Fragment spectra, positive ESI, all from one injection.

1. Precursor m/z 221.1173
- Strong: 165.054 [C9H9O3+ (loss of C4H8)]
- Medium: 91.054 [C7H7+],109.065 [C7H9O+],119.049 [C8H7O+],121.064 [C8H9O+],137.059 [C8H9O2+ (loss of C5H8O)]
- Weak: 95.049 [C6H7O+],120.053,123.045 [C7H7O2+ (loss of C6H10O)],132.054,147.044 [C9H7O2+ (loss of C4H10O)],148.050,161.060 [C10H9O2+ (loss of C3H8O)],166.058
Interpretation: Ion formula C13H17O3+; adduct and structure open. Retention 5.3 min.

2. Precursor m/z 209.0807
- Strong: 106.042 [C7H6O+•],121.064 [C8H9O+ (loss of C3H4O3)],137.060 [C8H9O2+ (loss of C3H4O2)],149.060 [C9H9O2+ (loss of C2H4O2)]
- Medium: 78.046 [C6H6+•],91.054 [C7H7+],103.054 [C8H7+],105.043,123.044 [C7H7O2+ (loss of C4H6O2)],133.065 [C9H9O+ (loss of C2H4O3)],134.036 [C8H6O2+•],151.040 [C8H7O3+ (loss of C3H6O)],161.061,176.084
Interpretation: Ion formula C11H13O4+; adduct and structure open. Retention 5.3 min.

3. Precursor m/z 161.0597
- Strong: 90.047 [C7H6+•],103.054 [C8H7+ (loss of C2H2O2)],105.045,115.054 [C9H7+ (loss of CH2O2)],118.042 [C8H6O+•]
- Medium: 79.054 [C6H7+ (loss of C4H2O2)],89.039 [C7H5+ (loss of C3H4O2)],92.025 [C6H4O+•],95.049 [C6H7O+ (loss of C4H2O)],105.068,107.049,119.045,131.050 [C9H7O+ (loss of CH2O)],133.063
Interpretation: Ion formula C10H9O2+; adduct and structure open. Possibly an in-source product of scan 2. Retention 5.3 min.

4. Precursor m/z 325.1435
- Strong: 133.064 [C9H9O+],161.060 [C10H9O2+],186.067 [C12H10O2+•]
- Medium: 103.054 [C8H7+],105.070 [C8H9+],115.054 [C9H7+],131.049 [C9H7O+],137.059 [C8H9O2+],141.070 [C11H9+],169.064 [C12H9O+],173.096 [C12H13O+],201.091 [C13H13O2+],233.096 [C17H13O+ (loss of C3H8O3)],261.090 [C18H13O2+ (loss of C2H8O2)]
Interpretation: Ion formula C20H21O4+; adduct and structure open. Retention 5.3 min.

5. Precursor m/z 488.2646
- Strong: 193.086 [C11H13O3+]
- Medium: 165.091 [C10H13O2+],194.089
- Weak: 105.069,118.041,133.065 [C9H9O+],150.067,161.059,163.075
Interpretation: Ion C27H38NO7+, likely [M+NH4]+ of C27H34O7; structure open. Retention 5.4 min.
Chance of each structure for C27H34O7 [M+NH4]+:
- 0.15 C=CCc1cc(OC)c(OC(C)C(OC(=O)C(C)=CC)c2ccc(OC)c(OC)c2)c(OC)c1 (in silico)
- 0.85 other

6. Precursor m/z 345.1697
- Strong: 137.059 [C8H9O2+],151.039 [C8H7O3+]
- Medium: 103.054 [C8H7+],105.069 [C8H9+],124.051 [C7H8O2+•],131.048 [C9H7O+],133.064 [C9H9O+],148.051 [C9H8O2+•],151.075 [C9H11O2+],161.060 [C10H9O2+],163.075 [C10H11O2+],165.090 [C10H13O2+],175.075 [C11H11O2+],176.083 [C11H12O2+•]
Interpretation: Ion formula C20H25O5+; adduct and structure open. Retention 5.4 min.

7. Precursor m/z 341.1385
- Strong: 137.060 [C8H9O2+]
- Medium: 103.053,131.048 [C9H7O+],135.044 [C8H7O2+],145.065 [C10H9O+],147.045 [C9H7O2+],149.061,151.038 [C8H7O3+],151.076 [C9H11O2+],161.059 [C10H9O2+],162.066 [C10H10O2+•],175.076 [C11H11O2+],176.084,201.092 [C13H13O2+]
Interpretation: Ion formula C20H21O5+; adduct and structure open. Retention 5.4 min.

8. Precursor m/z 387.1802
- Strong: 148.052 [C9H8O2+•],174.067 [C11H10O2+•],181.086 [C10H13O3+],189.091 [C12H13O2+]
- Medium: 161.060 [C10H9O2+],161.097,163.075 [C10H11O2+],167.070 [C9H11O3+],177.090 [C11H13O2+],190.095,195.101 [C11H15O3+],301.108 [C17H17O5+ (loss of C5H10O)],316.131 [C18H20O5+•],342.145 [C20H22O5+•]
Interpretation: Ion C22H27O6+, likely [M+H]+ of C22H26O6; structure open. Retention 5.5 min.

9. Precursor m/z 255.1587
- Strong: 109.102 [C8H13+],139.075 [C8H11O2+],149.132 [C11H17+],151.148 [C11H19+],195.138 [C12H19O2+ (loss of C2H4O2)]
- Medium: 107.085 [C8H11+],111.081 [C7H11O+],123.117 [C9H15+],125.096 [C8H13O+],135.079,135.115,137.095 [C9H13O+],153.091 [C9H13O2+],167.143 [C11H19O+ (loss of C3H4O3)]
Interpretation: Ion formula C14H23O4+; adduct and structure open. Retention 5.5 min.

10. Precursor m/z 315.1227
- Strong: 103.054 [C8H7+],131.049 [C9H7O+],137.059 [C8H9O2+],148.052 [C9H8O2+•],176.047 [C10H8O3+•]
- Medium: 135.080 [C9H11O+],149.058,163.075 [C10H11O2+],164.082 [C10H12O2+•],165.055 [C9H9O3+],167.085 [C13H11+],175.039 [C10H7O3+],195.081 [C14H11O+]
- Weak: 107.049 [C7H7O+]
Interpretation: Ion C18H19O5+, likely [M+H]+ of C18H18O5; structure open. Retention 5.6 min.

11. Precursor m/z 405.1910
- Strong: 167.070 [C9H11O3+]
- Medium: 123.044 [C7H7O2+],163.075 [C10H11O2+],173.096 [C12H13O+],181.049 [C9H9O4+],181.086 [C10H13O3+],183.065 [C9H11O4+],195.102 [C11H15O3+],201.091 [C13H13O2+],233.117 [C14H17O3+],251.128 [C14H19O4+]
- Weak: 107.049 [C7H7O+],155.070 [C8H11O3+],168.073
Interpretation: Putatively Fragransin B2 (C22H28O7, [M+H]+): COc1cc(C2OC(c3cc(OC)c(O)c(OC)c3)C(C)C2C)cc(OC)c1O Stereochemistry is not determined. (Lignans, neolignans and related compounds / Furanoid lignans). Retention 5.6 min.

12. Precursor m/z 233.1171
- Strong: 143.085 [C11H11+ (loss of C3H6O3)],158.072 [C11H10O+•],173.096 [C12H13O+ (loss of C2H4O2)]
- Medium: 128.062 [C10H8+•],129.068,130.077 [C10H10+•],145.101 [C11H13+ (loss of C3H4O3)],155.085 [C12H11+ (loss of C2H6O3)],159.077,171.080 [C12H11O+ (loss of C2H6O2)],201.091 [C13H13O2+ (loss of CH4O)]
- Weak: 157.065 [C11H9O+ (loss of C3H8O2)],183.091,186.068
Interpretation: Ion formula C14H17O3+; adduct and structure open. Retention 5.6 min.

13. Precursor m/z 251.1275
- Strong: 158.072 [C11H10O+•],167.070 [C9H11O3+ (loss of C5H8O)],173.096 [C12H13O+ (loss of C2H6O3)]
- Medium: 107.049 [C7H7O+],130.077 [C10H10+•],143.085 [C11H11+],145.063,145.101 [C11H13+],152.047 [C8H8O3+•],160.051 [C10H8O2+•],175.075 [C11H11O2+ (loss of C3H8O2)],178.062 [C10H10O3+•],192.078 [C11H12O3+•],201.091 [C13H13O2+ (loss of CH6O2)]
Interpretation: Ion formula C14H19O4+; adduct and structure open. Possibly an in-source product of scan 11. Retention 5.6 min.

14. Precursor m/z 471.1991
- Strong: 216.075 [C11H13NaO3+•],471.199 [precursor]
- Medium: 187.073 [C10H12NaO2+],217.080
- Weak: 149.058,176.044,181.085,193.086,201.051 [C10H10NaO3+],209.080 [C11H13O4+],213.089,234.085,277.105 [C13H18NaO5+]
Interpretation: Ion C24H32NaO8+, likely [M+Na]+ of C24H32O8; structure open. Retention 5.6 min.
Chance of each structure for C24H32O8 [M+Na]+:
- 0.13 C=CCc1cc(OC)c(OC(CO)C(OC)c2cc(OC)c(OC)c(OC)c2)c(OC)c1 (in silico)
- 0.07 Isoasatone A, C=CCC12C=C(OC)C(=O)C(OC)(OC)C1C1C(C=CC)=CC2(OC)C(=O)C1(OC)OC
- 0.80 other

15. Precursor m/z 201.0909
- Strong: 130.077 [C10H10+•],143.086 [C11H11+ (loss of C2H2O2)],158.072 [C11H10O+•]
- Medium: 115.054 [C9H7+ (loss of C4H6O2)],128.061 [C10H8+•],129.069 [C10H9+ (loss of C3H4O2)],141.069 [C11H9+ (loss of C2H4O2)],157.066,173.096 [C12H13O+ (loss of CO)],186.069
- Weak: 131.081,145.100,155.061,201.092 [precursor]
Interpretation: Ion formula C13H13O2+; adduct and structure open. Retention 5.6 min.

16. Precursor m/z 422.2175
- Strong: 167.070 [C9H11O3+],173.096 [C12H13O+],201.091 [C13H13O2+]
- Medium: 123.044 [C7H7O2+],137.060 [C8H9O2+],145.102 [C11H13+],155.071 [C8H11O3+],158.072 [C11H10O+•],168.074,181.087 [C10H13O3+],183.066 [C9H11O4+],195.102 [C11H15O3+],233.117 [C14H17O3+],251.127 [C14H19O4+]
Interpretation: [M+NH4]+, C22H28O7, COc1cc(C2OC(c3cc(OC)c(O)c(OC)c3)C(C)C2C)cc(OC)c1O, Fragransin B2 [level 2]. Retention 5.7 min.

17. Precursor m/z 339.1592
- Strong: 133.064 [C9H9O+],161.059 [C10H9O2+],186.067 [C12H10O2+•]
- Medium: 105.070 [C8H9+],115.054 [C9H7+],141.070 [C11H9+],146.073 [C10H10O+•],151.075 [C9H11O2+],162.065,169.065 [C12H9O+],173.096 [C12H13O+],201.091 [C13H13O2+],276.114 [C19H16O2+•],279.138 [C19H19O2+ (loss of C2H4O2)]
Interpretation: Ion formula C21H23O4+; adduct and structure open. Retention 5.7 min.

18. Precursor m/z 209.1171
- Strong: 153.054 [C8H9O3+ (loss of C4H8)]
- Medium: 110.036 [C6H6O2+•],119.049 [C8H7O+ (loss of C4H10O2)],125.059 [C7H9O2+ (loss of C5H8O)],151.075 [C9H11O2+ (loss of C3H6O)],168.078 [C9H12O3+•]
- Weak: 93.034 [C6H5O+],131.049 [C9H7O+ (loss of C3H10O2)],133.064 [C9H9O+ (loss of C3H8O2)],147.044 [C9H7O2+ (loss of C3H10O)],154.058,163.075 [C10H11O2+ (loss of C2H6O)],179.070 [C10H11O3+ (loss of C2H6)],194.094
Interpretation: Ion C12H17O3+, likely [M+H]+ of C12H16O3; structure open. Class: Phenol ethers. Retention 5.8 min.
Chance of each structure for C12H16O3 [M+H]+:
- 0.55 Elemicin, C=CCc1cc(OC)c(OC)c(OC)c1
- 0.20 gamma-Asarone, C=CCc1cc(OC)c(OC)cc1OC
- 0.25 other

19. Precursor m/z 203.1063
- Strong: 145.064 [C10H9O+ (loss of C3H6O)],188.083 [C12H12O2+•]
- Medium: 128.062 [C10H8+•],143.085 [C11H11+ (loss of C2H4O2)],160.088 [C11H12O+•],172.087 [C12H12O+•],173.060 [C11H9O2+ (loss of C2H6)],189.086,203.107 [precursor]
- Weak: 142.077,155.060,157.065 [C11H9O+ (loss of C2H6O)],159.080 [C11H11O+ (loss of C2H4O)],171.080 [C12H11O+ (loss of CH4O)]
Interpretation: Ion formula C13H15O2+; adduct and structure open. Class: Naphthalenes. Retention 5.8 min.

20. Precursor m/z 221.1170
- Strong: 137.060 [C8H9O2+ (loss of C5H8O)]
- Medium: 117.069,122.036 [C7H6O2+•],128.061 [C10H8+•],143.085 [C11H11+ (loss of C2H6O3)],145.064 [C10H9O+ (loss of C3H8O2)],151.039 [C8H7O3+ (loss of C5H10)],151.076 [C9H11O2+ (loss of C4H6O)],162.067 [C10H10O2+•],165.055 [C9H9O3+ (loss of C4H8)],171.080 [C12H11O+ (loss of CH6O2)],173.059 [C11H9O2+ (loss of C2H8O)],188.083 [C12H12O2+•],203.107 [C13H15O2+ (loss of H2O)]
Interpretation: Ion formula C13H17O3+; adduct and structure open. Retention 5.8 min.

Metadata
Source given for the study: food metagenome
Mass spectrometer: maXis
Material: Nutmeg_dried
Extract: ethanol-water (19:1)
Setting: solid material, frozen
Food category: food_source_plant
Method: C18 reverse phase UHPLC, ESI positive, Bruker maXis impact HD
Study: GFOP - Food - Beverage - Data set 1
